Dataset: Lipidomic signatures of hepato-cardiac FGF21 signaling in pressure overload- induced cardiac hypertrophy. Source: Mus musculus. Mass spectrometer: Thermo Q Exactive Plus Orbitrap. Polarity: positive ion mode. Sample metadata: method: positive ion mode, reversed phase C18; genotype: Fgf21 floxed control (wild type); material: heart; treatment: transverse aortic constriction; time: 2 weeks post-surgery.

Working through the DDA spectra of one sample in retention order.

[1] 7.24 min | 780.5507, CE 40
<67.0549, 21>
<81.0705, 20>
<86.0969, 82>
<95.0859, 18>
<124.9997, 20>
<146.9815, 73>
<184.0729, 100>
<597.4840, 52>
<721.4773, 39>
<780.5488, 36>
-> Ion formula C42H80NNaO8P+; adduct and structure open. Class: Glycerophospholipids. This ion alone may not settle the call.
Fragment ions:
- 780.5488: C42H80NNaO8P+ (precursor)
- 721.4773: C39H71NaO8P+ loss of C3H9N
- 146.9815: C2H5NaO4P+
- 95.0859: C7H11+
- 86.0969: C5H12N+
- 81.0705: C6H9+
- 67.0549: C5H7+

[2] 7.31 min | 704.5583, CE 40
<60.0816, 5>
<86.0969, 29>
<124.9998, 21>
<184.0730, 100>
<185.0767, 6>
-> Lipid: PC O-31:1 (C39H78NO7P, [M+H]+). Sum composition; the individual chains are not resolved.
Fragment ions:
- 124.9998: C2H6O4P+
- 86.0969: C5H12N+
- 60.0816: C3H10N+

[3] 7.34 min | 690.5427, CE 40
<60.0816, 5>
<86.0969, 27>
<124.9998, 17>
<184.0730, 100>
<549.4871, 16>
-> Lipid PC O-30:1 (C38H76NO7P, [M+H]+); chains and positions are not fixed.
Fragment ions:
- 549.4871: C35H65O4+ loss of C3H12NO3P
- 124.9998: C2H6O4P+
- 86.0969: C5H12N+
- 60.0816: C3H10N+
